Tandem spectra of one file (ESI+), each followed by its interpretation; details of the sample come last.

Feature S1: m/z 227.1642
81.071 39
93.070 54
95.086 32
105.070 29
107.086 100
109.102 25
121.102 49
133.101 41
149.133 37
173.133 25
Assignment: Ion C13H23O3+, likely [M+H]+ of C13H22O3; structure open. Estimated probability 0.96. CE 27.5.
Peak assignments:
81.071: C6H9+
93.070: C7H9+
95.086: C7H11+
105.070: C8H9+
107.086: C8H11+
109.102: C8H13+
121.102: C9H13+
133.101: C10H13+ (loss of C3H10O3)
149.133: C11H17+ (loss of C2H6O3)
173.133: C13H17+ (loss of 3 H2O)

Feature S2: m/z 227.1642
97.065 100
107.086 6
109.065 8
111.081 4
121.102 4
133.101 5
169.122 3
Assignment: Composition C13H23O3+; not identified further. Estimated probability 1.00. CE 27.5.
Peak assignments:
97.065: C6H9O+
107.086: C8H11+
109.065: C7H9O+
111.081: C7H11O+
133.101: C10H13+ (loss of C3H10O3)

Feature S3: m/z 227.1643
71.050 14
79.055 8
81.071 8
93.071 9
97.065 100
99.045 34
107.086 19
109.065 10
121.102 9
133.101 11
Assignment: Ion C13H23O3+, likely [M+H]+ of C13H22O3; structure open. Estimated probability 0.92. CE 27.5.
Peak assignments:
71.050: C4H7O+
79.055: C6H7+
81.071: C6H9+
93.071: C7H9+
97.065: C6H9O+
99.045: C5H7O2+
107.086: C8H11+
109.065: C7H9O+
121.102: C9H13+
133.101: C10H13+ (loss of C3H10O3)

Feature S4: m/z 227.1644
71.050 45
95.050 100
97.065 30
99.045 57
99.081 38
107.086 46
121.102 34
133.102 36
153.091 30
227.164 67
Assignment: Ion C13H23O3+, likely [M+H]+ of C13H22O3; structure open. Estimated probability 0.93. CE 27.5.
Peak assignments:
71.050: C4H7O+
95.050: C6H7O+
97.065: C6H9O+
99.045: C5H7O2+
99.081: C6H11O+
107.086: C8H11+
121.102: C9H13+
133.102: C10H13+ (loss of C3H10O3)
153.091: C9H13O2+ (loss of C4H10O)
227.164: C13H23O3+ (precursor)

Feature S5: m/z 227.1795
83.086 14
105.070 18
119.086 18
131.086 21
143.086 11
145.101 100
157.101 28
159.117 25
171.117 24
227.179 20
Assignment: Composition C17H23+; not identified further. Estimated probability 1.00. CE 27.5.
Peak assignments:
83.086: C6H11+
105.070: C8H9+
119.086: C9H11+
131.086: C10H11+ (loss of C7H12)
143.086: C11H11+ (loss of C6H12)
145.101: C11H13+ (loss of C6H10)
157.101: C12H13+ (loss of C5H10)
159.117: C12H15+ (loss of C5H8)
171.117: C13H15+ (loss of C4H8)
227.179: C17H23+ (precursor)

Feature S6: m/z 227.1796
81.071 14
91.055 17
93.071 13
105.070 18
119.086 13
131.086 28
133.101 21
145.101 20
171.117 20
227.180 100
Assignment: Composition C17H23+; not identified further. Estimated probability 1.00. CE 27.5.
Peak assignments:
81.071: C6H9+
91.055: C7H7+
93.071: C7H9+
105.070: C8H9+
119.086: C9H11+
131.086: C10H11+ (loss of C7H12)
133.101: C10H13+ (loss of C7H10)
145.101: C11H13+ (loss of C6H10)
171.117: C13H15+ (loss of C4H8)
227.180: C17H23+ (precursor)

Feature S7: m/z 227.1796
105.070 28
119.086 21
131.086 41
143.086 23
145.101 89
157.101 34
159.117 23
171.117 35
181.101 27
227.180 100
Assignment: Composition C17H23+; not identified further. Estimated probability 1.00. CE 27.5.
Peak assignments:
105.070: C8H9+
119.086: C9H11+
131.086: C10H11+ (loss of C7H12)
143.086: C11H11+ (loss of C6H12)
145.101: C11H13+ (loss of C6H10)
157.101: C12H13+ (loss of C5H10)
159.117: C12H15+ (loss of C5H8)
171.117: C13H15+ (loss of C4H8)
227.180: C17H23+ (precursor)

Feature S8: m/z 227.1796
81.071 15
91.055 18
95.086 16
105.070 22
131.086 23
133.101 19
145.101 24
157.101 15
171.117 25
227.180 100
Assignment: Composition C17H23+; not identified further. Estimated probability 1.00. CE 27.5.
Peak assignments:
81.071: C6H9+
91.055: C7H7+
95.086: C7H11+
105.070: C8H9+
131.086: C10H11+ (loss of C7H12)
133.101: C10H13+ (loss of C7H10)
145.101: C11H13+ (loss of C6H10)
157.101: C12H13+ (loss of C5H10)
171.117: C13H15+ (loss of C4H8)
227.180: C17H23+ (precursor)

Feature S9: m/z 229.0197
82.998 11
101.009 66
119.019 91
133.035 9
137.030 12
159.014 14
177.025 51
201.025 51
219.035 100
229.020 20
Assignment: Unknown. CE 27.5.

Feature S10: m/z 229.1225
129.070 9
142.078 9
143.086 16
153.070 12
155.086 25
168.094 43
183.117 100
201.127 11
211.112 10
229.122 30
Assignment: Composition C15H17O2+; not identified further. Estimated probability 1.00. CE 27.5.
Peak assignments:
129.070: C10H9+
143.086: C11H11+ (loss of C4H6O2)
153.070: C12H9+ (loss of C3H8O2)
155.086: C12H11+ (loss of C3H6O2)
168.094: C13H12+•
183.117: C14H15+ (loss of CH2O2)
201.127: C14H17O+ (loss of CO)
211.112: C15H15O+ (loss of H2O)
229.122: C15H17O2+ (precursor)

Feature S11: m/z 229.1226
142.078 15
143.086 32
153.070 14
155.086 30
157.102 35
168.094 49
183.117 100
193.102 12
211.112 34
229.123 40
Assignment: Composition C15H17O2+; not identified further. Estimated probability 1.00. CE 27.5.
Peak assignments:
142.078: C11H10+•
143.086: C11H11+ (loss of C4H6O2)
153.070: C12H9+ (loss of C3H8O2)
155.086: C12H11+ (loss of C3H6O2)
157.102: C12H13+ (loss of C3H4O2)
168.094: C13H12+•
183.117: C14H15+ (loss of CH2O2)
193.102: C15H13+ (loss of 2 H2O)
211.112: C15H15O+ (loss of H2O)
229.123: C15H17O2+ (precursor)

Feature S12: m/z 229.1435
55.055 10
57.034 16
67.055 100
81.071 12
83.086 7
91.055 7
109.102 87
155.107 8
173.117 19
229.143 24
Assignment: Ion C12H21O4+, likely [M+H]+ of C12H20O4; structure open. Estimated probability 0.96. CE 27.5.
Peak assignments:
55.055: C4H7+
57.034: C3H5O+
67.055: C5H7+
81.071: C6H9+
83.086: C6H11+
91.055: C7H7+
109.102: C8H13+
155.107: C9H15O2+ (loss of C3H6O2)
173.117: C9H17O3+ (loss of C3H4O)
229.143: C12H21O4+ (precursor)

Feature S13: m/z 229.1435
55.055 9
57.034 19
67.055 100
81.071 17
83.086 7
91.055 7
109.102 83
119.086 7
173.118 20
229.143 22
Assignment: Ion C12H21O4+, likely [M+H]+ of C12H20O4; structure open. Estimated probability 0.95. CE 27.5.
Peak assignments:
55.055: C4H7+
57.034: C3H5O+
67.055: C5H7+
81.071: C6H9+
83.086: C6H11+
91.055: C7H7+
109.102: C8H13+
119.086: C9H11+
173.118: C9H17O3+ (loss of C3H4O)
229.143: C12H21O4+ (precursor)

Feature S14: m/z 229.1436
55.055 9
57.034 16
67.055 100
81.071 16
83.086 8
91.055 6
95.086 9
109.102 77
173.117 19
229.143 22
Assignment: Ion C12H21O4+, likely [M+H]+ of C12H20O4; structure open. Estimated probability 0.95. CE 27.5.
Peak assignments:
55.055: C4H7+
57.034: C3H5O+
67.055: C5H7+
81.071: C6H9+
83.086: C6H11+
91.055: C7H7+
95.086: C7H11+
109.102: C8H13+
173.117: C9H17O3+ (loss of C3H4O)
229.143: C12H21O4+ (precursor)

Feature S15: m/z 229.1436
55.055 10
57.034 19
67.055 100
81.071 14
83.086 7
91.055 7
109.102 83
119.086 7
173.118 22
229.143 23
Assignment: Ion C12H21O4+, likely [M+H]+ of C12H20O4; structure open. Estimated probability 0.94. CE 27.5.
Peak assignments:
55.055: C4H7+
57.034: C3H5O+
67.055: C5H7+
81.071: C6H9+
83.086: C6H11+
91.055: C7H7+
109.102: C8H13+
119.086: C9H11+
173.118: C9H17O3+ (loss of C3H4O)
229.143: C12H21O4+ (precursor)

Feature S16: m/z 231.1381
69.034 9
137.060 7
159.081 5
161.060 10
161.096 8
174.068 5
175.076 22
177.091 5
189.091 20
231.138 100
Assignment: Composition C15H19O2+; not identified further. Estimated probability 1.00. CE 27.5.
Peak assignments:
69.034: C4H5O+
137.060: C8H9O2+ (loss of C7H10)
159.081: C11H11O+ (loss of C4H8O)
161.060: C10H9O2+ (loss of C5H10)
161.096: C11H13O+ (loss of C4H6O)
174.068: C11H10O2+•
175.076: C11H11O2+ (loss of C4H8)
177.091: C11H13O2+ (loss of C4H6)
189.091: C12H13O2+ (loss of C3H6)
231.138: C15H19O2+ (precursor)

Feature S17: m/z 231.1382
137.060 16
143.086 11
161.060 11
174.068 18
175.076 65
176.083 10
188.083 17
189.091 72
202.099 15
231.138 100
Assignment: Composition C15H19O2+; not identified further. Estimated probability 1.00. CE 27.5.
Peak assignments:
137.060: C8H9O2+ (loss of C7H10)
143.086: C11H11+ (loss of C4H8O2)
161.060: C10H9O2+ (loss of C5H10)
174.068: C11H10O2+•
175.076: C11H11O2+ (loss of C4H8)
176.083: C11H12O2+•
188.083: C12H12O2+•
189.091: C12H13O2+ (loss of C3H6)
202.099: C13H14O2+•
231.138: C15H19O2+ (precursor)

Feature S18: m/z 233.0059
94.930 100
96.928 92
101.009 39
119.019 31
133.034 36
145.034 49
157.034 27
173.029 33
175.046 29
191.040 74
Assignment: Not annotated. CE 27.5.

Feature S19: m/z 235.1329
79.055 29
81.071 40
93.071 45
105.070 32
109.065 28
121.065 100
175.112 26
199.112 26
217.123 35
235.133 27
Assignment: Composition C14H19O3+; not identified further. Estimated probability 1.00. CE 27.5.
Peak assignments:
79.055: C6H7+
81.071: C6H9+
93.071: C7H9+
105.070: C8H9+
109.065: C7H9O+
121.065: C8H9O+
175.112: C12H15O+ (loss of C2H4O2)
199.112: C14H15O+ (loss of 2 H2O)
217.123: C14H17O2+ (loss of H2O)
235.133: C14H19O3+ (precursor)

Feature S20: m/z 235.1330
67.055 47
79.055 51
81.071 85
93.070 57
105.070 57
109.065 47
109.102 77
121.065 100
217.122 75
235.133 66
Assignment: Composition C14H19O3+; not identified further. Estimated probability 1.00. CE 27.5.
Peak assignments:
67.055: C5H7+
79.055: C6H7+
81.071: C6H9+
93.070: C7H9+
105.070: C8H9+
109.065: C7H9O+
109.102: C8H13+
121.065: C8H9O+
217.122: C14H17O2+ (loss of H2O)
235.133: C14H19O3+ (precursor)

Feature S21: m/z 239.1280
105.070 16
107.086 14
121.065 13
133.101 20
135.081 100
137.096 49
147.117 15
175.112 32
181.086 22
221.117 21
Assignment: Ion C13H19O4+, likely [M+H]+ of C13H18O4; structure open. Estimated probability 0.90. CE 27.5.
Peak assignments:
105.070: C8H9+
107.086: C8H11+
121.065: C8H9O+
133.101: C10H13+
135.081: C9H11O+
137.096: C9H13O+
147.117: C11H15+ (loss of C2H4O4)
175.112: C12H15O+ (loss of CH2O2 + H2O)
181.086: C10H13O3+ (loss of C3H6O)
221.117: C13H17O3+ (loss of H2O)

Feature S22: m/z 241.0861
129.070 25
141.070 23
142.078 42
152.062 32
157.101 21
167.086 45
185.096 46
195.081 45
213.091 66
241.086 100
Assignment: Level 3: related to the [M+H-H2O]+ ion of Psilostachyin B, C=C1C(=O)OC2C1CCC(C)=C1CCC(=O)OC12C, with -H4 (-4.0313 Da). Ion formula C15H13O3+. Treat the relationship as a lead only. CE 27.5.
Peak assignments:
129.070: C10H9+
141.070: C11H9+
142.078: C11H10+•
152.062: C12H8+•
157.101: C12H13+ (loss of C3O3)
167.086: C13H11+ (loss of C2H2O3)
185.096: C13H13O+ (loss of C2O2)
195.081: C14H11O+ (loss of CH2O2)
213.091: C14H13O2+ (loss of CO)
241.086: C15H13O3+ (precursor)

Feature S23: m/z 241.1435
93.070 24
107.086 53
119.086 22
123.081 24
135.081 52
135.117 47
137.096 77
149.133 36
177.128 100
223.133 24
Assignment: Ion C13H21O4+, likely [M+H]+ of C13H20O4; structure open. Estimated probability 0.97. CE 27.5.
Peak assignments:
93.070: C7H9+
107.086: C8H11+
119.086: C9H11+
123.081: C8H11O+
135.081: C9H11O+
135.117: C10H15+
137.096: C9H13O+
149.133: C11H17+ (loss of C2H4O4)
177.128: C12H17O+ (loss of CH2O2 + H2O)
223.133: C13H19O3+ (loss of H2O)

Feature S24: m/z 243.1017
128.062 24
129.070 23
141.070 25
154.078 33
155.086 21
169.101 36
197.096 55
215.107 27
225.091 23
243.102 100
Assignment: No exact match. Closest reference: Psilostachyin B, C=C1C(=O)OC2C1CCC(C)=C1CCC(=O)OC12C ([M+H-H2O]+ 245.1172), shifted by -2.0157 (-H2). That gives C15H15O3+. The scaffold is a hypothesis. CE 27.5.
Peak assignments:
128.062: C10H8+•
129.070: C10H9+
141.070: C11H9+
154.078: C12H10+•
155.086: C12H11+ (loss of C3H4O3)
169.101: C13H13+ (loss of C2H2O3)
197.096: C14H13O+ (loss of CH2O2)
215.107: C14H15O2+ (loss of CO)
225.091: C15H13O2+ (loss of H2O)
243.102: C15H15O3+ (precursor)

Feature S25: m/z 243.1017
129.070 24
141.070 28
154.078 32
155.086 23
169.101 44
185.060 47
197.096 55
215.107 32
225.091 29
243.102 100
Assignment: Level 3: related to the [M+H-H2O]+ ion of Psilostachyin B, C=C1C(=O)OC2C1CCC(C)=C1CCC(=O)OC12C, with -H2 (-2.0157 Da). That gives C15H15O3+. The link is tentative. CE 27.5.
Peak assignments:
129.070: C10H9+
141.070: C11H9+
154.078: C12H10+•
155.086: C12H11+ (loss of C3H4O3)
169.101: C13H13+ (loss of C2H2O3)
197.096: C14H13O+ (loss of CH2O2)
215.107: C14H15O2+ (loss of CO)
225.091: C15H13O2+ (loss of H2O)
243.102: C15H15O3+ (precursor)

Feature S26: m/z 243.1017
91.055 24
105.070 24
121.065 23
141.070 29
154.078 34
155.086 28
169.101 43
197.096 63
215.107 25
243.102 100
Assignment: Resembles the [M+H-H2O]+ spectrum of Psilostachyin B (C=C1C(=O)OC2C1CCC(C)=C1CCC(=O)OC12C, m/z 245.1172); the precursor differs by -H2. That gives C15H15O3+. The link is tentative. CE 27.5.
Peak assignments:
91.055: C7H7+
105.070: C8H9+
141.070: C11H9+
154.078: C12H10+•
155.086: C12H11+ (loss of C3H4O3)
169.101: C13H13+ (loss of C2H2O3)
197.096: C14H13O+ (loss of CH2O2)
215.107: C14H15O2+ (loss of CO)
243.102: C15H15O3+ (precursor)

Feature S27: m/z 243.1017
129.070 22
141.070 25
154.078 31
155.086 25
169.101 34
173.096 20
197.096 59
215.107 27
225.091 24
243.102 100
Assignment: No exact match. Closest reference: Psilostachyin B, C=C1C(=O)OC2C1CCC(C)=C1CCC(=O)OC12C ([M+H-H2O]+ 245.1172), shifted by -2.0157 (-H2). Ion formula C15H15O3+. The link is tentative. CE 27.5.
Peak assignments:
129.070: C10H9+
141.070: C11H9+
154.078: C12H10+•
155.086: C12H11+ (loss of C3H4O3)
169.101: C13H13+ (loss of C2H2O3)
173.096: C12H13O+ (loss of C3H2O2)
197.096: C14H13O+ (loss of CH2O2)
215.107: C14H15O2+ (loss of CO)
225.091: C15H13O2+ (loss of H2O)
243.102: C15H15O3+ (precursor)

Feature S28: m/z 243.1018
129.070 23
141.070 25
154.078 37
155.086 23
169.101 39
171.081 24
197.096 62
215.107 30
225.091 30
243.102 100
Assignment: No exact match. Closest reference: Psilostachyin B, C=C1C(=O)OC2C1CCC(C)=C1CCC(=O)OC12C ([M+H-H2O]+ 245.1172), shifted by -2.0157 (-H2). That gives C15H15O3+. The link is tentative. CE 27.5.
Peak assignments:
129.070: C10H9+
141.070: C11H9+
154.078: C12H10+•
155.086: C12H11+ (loss of C3H4O3)
169.101: C13H13+ (loss of C2H2O3)
171.081: C12H11O+ (loss of C3H4O2)
197.096: C14H13O+ (loss of CH2O2)
215.107: C14H15O2+ (loss of CO)
225.091: C15H13O2+ (loss of H2O)
243.102: C15H15O3+ (precursor)

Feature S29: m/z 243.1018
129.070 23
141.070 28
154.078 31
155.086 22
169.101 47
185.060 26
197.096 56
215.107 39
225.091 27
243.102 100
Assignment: Level 3: related to the [M+H-H2O]+ ion of Psilostachyin B, C=C1C(=O)OC2C1CCC(C)=C1CCC(=O)OC12C, with -H2 (-2.0157 Da). Ion formula C15H15O3+. The link is tentative. CE 27.5.
Peak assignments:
129.070: C10H9+
141.070: C11H9+
154.078: C12H10+•
155.086: C12H11+ (loss of C3H4O3)
169.101: C13H13+ (loss of C2H2O3)
197.096: C14H13O+ (loss of CH2O2)
215.107: C14H15O2+ (loss of CO)
225.091: C15H13O2+ (loss of H2O)
243.102: C15H15O3+ (precursor)

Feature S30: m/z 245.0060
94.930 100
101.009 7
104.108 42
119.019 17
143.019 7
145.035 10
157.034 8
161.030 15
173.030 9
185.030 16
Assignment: No confident match or formula. CE 27.5.

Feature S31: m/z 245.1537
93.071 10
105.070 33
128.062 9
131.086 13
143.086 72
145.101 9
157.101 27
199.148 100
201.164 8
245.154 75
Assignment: Composition C16H21O2+; not identified further. Estimated probability 1.00. CE 27.5.
Peak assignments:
93.071: C7H9+
105.070: C8H9+
131.086: C10H11+
143.086: C11H11+
145.101: C11H13+
157.101: C12H13+ (loss of C4H8O2)
199.148: C15H19+ (loss of CH2O2)
201.164: C15H21+ (loss of CO2)
245.154: C16H21O2+ (precursor)

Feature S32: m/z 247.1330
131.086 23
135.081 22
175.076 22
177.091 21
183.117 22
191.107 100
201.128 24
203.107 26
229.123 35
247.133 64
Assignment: Composition C15H19O3+; not identified further. Estimated probability 1.00. CE 27.5.
Possible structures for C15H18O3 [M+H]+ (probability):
14% Zaluzanin C, C=C1C(=O)OC2C1CCC(=C)C1CC(O)C(=C)C12
86% something else
Peak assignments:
131.086: C10H11+
135.081: C9H11O+
175.076: C11H11O2+ (loss of C4H8O)
177.091: C11H13O2+ (loss of C4H6O)
183.117: C14H15+ (loss of CH2O2 + H2O)
191.107: C12H15O2+ (loss of C3H4O)
201.128: C14H17O+ (loss of CH2O2)
203.107: C13H15O2+ (loss of C2H4O)
229.123: C15H17O2+ (loss of H2O)
247.133: C15H19O3+ (precursor)

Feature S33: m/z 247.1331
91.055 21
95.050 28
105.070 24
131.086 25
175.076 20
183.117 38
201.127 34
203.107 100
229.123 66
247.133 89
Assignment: Composition C15H19O3+; not identified further. Estimated probability 1.00. CE 27.5.
Peak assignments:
91.055: C7H7+
95.050: C6H7O+
105.070: C8H9+
131.086: C10H11+
175.076: C11H11O2+ (loss of C4H8O)
183.117: C14H15+ (loss of CH2O2 + H2O)
201.127: C14H17O+ (loss of CH2O2)
203.107: C13H15O2+ (loss of C2H4O)
229.123: C15H17O2+ (loss of H2O)
247.133: C15H19O3+ (precursor)

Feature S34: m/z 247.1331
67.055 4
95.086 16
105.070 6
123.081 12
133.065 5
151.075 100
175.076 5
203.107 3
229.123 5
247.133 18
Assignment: Composition C15H19O3+; not identified further. Estimated probability 1.00. CE 27.5.
Peak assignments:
67.055: C5H7+
95.086: C7H11+
105.070: C8H9+
123.081: C8H11O+
133.065: C9H9O+
151.075: C9H11O2+ (loss of C6H8O)
175.076: C11H11O2+ (loss of C4H8O)
229.123: C15H17O2+ (loss of H2O)
247.133: C15H19O3+ (precursor)

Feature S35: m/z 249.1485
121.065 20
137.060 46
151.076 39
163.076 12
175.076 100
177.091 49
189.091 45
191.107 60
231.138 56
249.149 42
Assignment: Composition C15H21O3+; not identified further. Estimated probability 1.00. CE 27.5.
Peak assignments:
121.065: C8H9O+
137.060: C8H9O2+
151.076: C9H11O2+ (loss of C6H10O)
163.076: C10H11O2+ (loss of C5H10O)
175.076: C11H11O2+ (loss of C4H10O)
177.091: C11H13O2+ (loss of C4H8O)
189.091: C12H13O2+ (loss of C3H8O)
191.107: C12H15O2+ (loss of C3H6O)
231.138: C15H19O2+ (loss of H2O)
249.149: C15H21O3+ (precursor)

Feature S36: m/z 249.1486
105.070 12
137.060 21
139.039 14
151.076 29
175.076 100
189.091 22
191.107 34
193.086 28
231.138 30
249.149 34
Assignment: Composition C15H21O3+; not identified further. Estimated probability 1.00. CE 27.5.
Peak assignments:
105.070: C8H9+
137.060: C8H9O2+
139.039: C7H7O3+
151.076: C9H11O2+ (loss of C6H10O)
175.076: C11H11O2+ (loss of C4H10O)
189.091: C12H13O2+ (loss of C3H8O)
191.107: C12H15O2+ (loss of C3H6O)
193.086: C11H13O3+ (loss of C4H8)
231.138: C15H19O2+ (loss of H2O)
249.149: C15H21O3+ (precursor)

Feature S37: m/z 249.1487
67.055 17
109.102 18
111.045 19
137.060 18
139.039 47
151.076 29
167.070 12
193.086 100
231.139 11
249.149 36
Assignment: Composition C15H21O3+; not identified further. Estimated probability 1.00. CE 27.5.
Peak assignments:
67.055: C5H7+
109.102: C8H13+
111.045: C6H7O2+
137.060: C8H9O2+
139.039: C7H7O3+
151.076: C9H11O2+ (loss of C6H10O)
167.070: C9H11O3+ (loss of C6H10)
193.086: C11H13O3+ (loss of C4H8)
231.139: C15H19O2+ (loss of H2O)
249.149: C15H21O3+ (precursor)

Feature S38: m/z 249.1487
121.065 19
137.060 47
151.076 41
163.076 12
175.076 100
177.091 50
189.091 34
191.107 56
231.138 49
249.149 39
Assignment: Composition C15H21O3+; not identified further. Estimated probability 1.00. CE 27.5.
Peak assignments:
121.065: C8H9O+
137.060: C8H9O2+
151.076: C9H11O2+ (loss of C6H10O)
163.076: C10H11O2+ (loss of C5H10O)
175.076: C11H11O2+ (loss of C4H10O)
177.091: C11H13O2+ (loss of C4H8O)
189.091: C12H13O2+ (loss of C3H8O)
191.107: C12H15O2+ (loss of C3H6O)
231.138: C15H19O2+ (loss of H2O)
249.149: C15H21O3+ (precursor)

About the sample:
Source given for the study: Helianthus annuus
Instrument: Q Exactive
Project: Reference metabolome of Helianthus annuus, several tissues, redundant spectra removed
